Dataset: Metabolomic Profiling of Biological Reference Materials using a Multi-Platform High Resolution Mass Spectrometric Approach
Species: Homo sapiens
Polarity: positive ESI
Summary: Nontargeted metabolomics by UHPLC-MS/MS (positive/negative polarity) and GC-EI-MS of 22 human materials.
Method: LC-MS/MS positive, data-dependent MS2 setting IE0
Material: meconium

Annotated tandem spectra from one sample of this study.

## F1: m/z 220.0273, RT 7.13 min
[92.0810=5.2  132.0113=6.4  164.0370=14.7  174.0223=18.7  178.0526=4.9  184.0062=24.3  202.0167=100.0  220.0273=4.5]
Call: Composition C7H10NO5S+; not identified further.
Peak formulas, by exact mass: 220.0273 C7H10NO5S+ (precursor); 202.0167 C7H8NO4S+; 184.0062 C7H6NO3S+; 174.0223 C6H8NO3S+; 164.0370 C5H10NO3S+; 132.0113 C4H6NO2S+
Possible structures for C7H9NO5S [M+H]+ (probability): O=C(O)CC1SCC(C(=O)O)NC1=O (in silico): 9%; O=C(O)C=CC(=O)NC(CS)C(=O)O (in silico): 4%; other: 87%

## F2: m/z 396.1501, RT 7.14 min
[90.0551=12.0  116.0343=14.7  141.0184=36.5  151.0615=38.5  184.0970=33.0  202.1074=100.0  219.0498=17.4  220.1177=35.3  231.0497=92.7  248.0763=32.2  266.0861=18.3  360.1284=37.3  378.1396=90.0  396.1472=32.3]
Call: C15H26NO11+; most likely C15H25NO11 as [M+H]+. No structure assigned.
Peak formulas, by exact mass: 396.1472 C15H26NO11+ (precursor); 378.1396 C15H24NO10+; 360.1284 C15H22NO9+; 266.0861 C9H16NO8+; 248.0763 C9H14NO7+; 231.0497 C9H11O7+; 220.1177 C9H18NO5+; 219.0498 C8H11O7+; 202.1074 C9H16NO4+; 184.0970 C9H14NO3+; 141.0184 C6H5O4+; 116.0343 C4H6NO3+; 90.0551 C3H8NO2+

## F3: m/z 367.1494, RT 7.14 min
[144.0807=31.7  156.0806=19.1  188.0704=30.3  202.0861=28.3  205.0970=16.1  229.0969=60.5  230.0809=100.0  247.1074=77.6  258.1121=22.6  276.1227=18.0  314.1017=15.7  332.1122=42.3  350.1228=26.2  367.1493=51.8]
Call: Composition C17H23N2O7+; not identified further.
Peak formulas, by exact mass: 367.1493 C17H23N2O7+ (precursor); 350.1228 C17H20NO7+; 332.1122 C17H18NO6+; 314.1017 C17H16NO5+; 276.1227 C15H18NO4+; 258.1121 C15H16NO3+; 247.1074 C13H15N2O3+; 230.0809 C13H12NO3+; 229.0969 C13H13N2O2+; 205.0970 C11H13N2O2+; 202.0861 C12H12NO2+; 188.0704 C11H10NO2+; 156.0806 C11H10N+; 144.0807 C10H10N+

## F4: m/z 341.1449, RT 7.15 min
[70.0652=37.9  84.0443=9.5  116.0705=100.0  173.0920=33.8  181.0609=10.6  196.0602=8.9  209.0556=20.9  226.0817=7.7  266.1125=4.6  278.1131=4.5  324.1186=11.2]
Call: C14H21N4O6+; most likely C14H20N4O6 as [M+H]+. No structure assigned.
Peak formulas, by exact mass: 324.1186 C14H18N3O6+; 278.1131 C13H16N3O4+; 266.1125 C12H16N3O4+; 226.0817 C9H12N3O4+; 209.0556 C9H9N2O4+; 196.0602 C9H10NO4+; 181.0609 C8H9N2O3+; 173.0920 C7H13N2O3+; 116.0705 C5H10NO2+; 84.0443 C4H6NO+; 70.0652 C4H8N+
Possible structures for C14H20N4O6 [M+H]+ (probability): NC(=O)CC(NC(=O)C1CCC(=O)N1)C(=O)N1CCCC1C(=O)O (in silico): 17%; other: 83%

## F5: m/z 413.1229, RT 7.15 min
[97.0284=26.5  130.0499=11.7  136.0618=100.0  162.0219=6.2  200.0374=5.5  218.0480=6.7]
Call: C15H21N6O6S+; most likely C15H20N6O6S as [M+H]+. No structure assigned.
Peak formulas, by exact mass: 218.0480 C8H12NO4S+; 200.0374 C8H10NO3S+; 162.0219 C5H8NO3S+; 136.0618 C5H6N5+; 130.0499 C5H8NO3+; 97.0284 C5H5O2+
Possible structures for C15H20N6O6S [M+H]+ (probability): CC(=O)NC(CSCC1OC(n2cnc3c(N)ncnc32)C(O)C1O)C(=O)O (in silico): 22%; other: 78%

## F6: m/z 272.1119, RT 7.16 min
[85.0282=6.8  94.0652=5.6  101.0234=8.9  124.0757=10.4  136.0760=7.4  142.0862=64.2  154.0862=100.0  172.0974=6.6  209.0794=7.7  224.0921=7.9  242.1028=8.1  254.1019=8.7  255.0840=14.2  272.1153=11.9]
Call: Best ion formula, uncertain: C12H18NO6+.
Peak formulas, by exact mass: 272.1153 C12H18NO6+ (precursor); 254.1019 C12H16NO5+; 242.1028 C11H16NO5+; 224.0921 C11H14NO4+; 172.0974 C8H14NO3+; 154.0862 C8H12NO2+; 142.0862 C7H12NO2+; 136.0760 C8H10NO+; 124.0757 C7H10NO+; 101.0234 C4H5O3+; 94.0652 C6H8N+; 85.0282 C4H5O2+

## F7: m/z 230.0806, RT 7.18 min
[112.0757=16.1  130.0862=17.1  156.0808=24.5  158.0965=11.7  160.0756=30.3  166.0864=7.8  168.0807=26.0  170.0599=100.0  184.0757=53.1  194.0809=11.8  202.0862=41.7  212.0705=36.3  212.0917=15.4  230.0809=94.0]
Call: Precursor ion composition C13H12NO3+; no structure assigned. May be an in-source fragment of F3.
Peak formulas, by exact mass: 230.0809 C13H12NO3+ (precursor); 212.0705 C13H10NO2+; 202.0862 C12H12NO2+; 184.0757 C12H10NO+; 170.0599 C11H8NO+; 168.0807 C12H10N+; 160.0756 C10H10NO+; 158.0965 C11H12N+; 156.0808 C11H10N+

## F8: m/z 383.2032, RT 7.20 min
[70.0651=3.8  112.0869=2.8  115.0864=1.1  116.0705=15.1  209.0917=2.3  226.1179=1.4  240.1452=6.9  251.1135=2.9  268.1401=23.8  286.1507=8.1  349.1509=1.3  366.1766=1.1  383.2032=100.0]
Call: C16H27N6O5+; most likely C16H26N6O5 as [M+H]+. No structure assigned. Class: Polypeptides.
Peak formulas, by exact mass: 383.2032 C16H27N6O5+ (precursor); 366.1766 C16H24N5O5+; 286.1507 C11H20N5O4+; 268.1401 C11H18N5O3+; 251.1135 C11H15N4O3+; 240.1452 C10H18N5O2+; 226.1179 C10H16N3O3+; 209.0917 C10H13N2O3+; 116.0705 C5H10NO2+; 115.0864 C5H11N2O+; 112.0869 C5H10N3+; 70.0651 C4H8N+
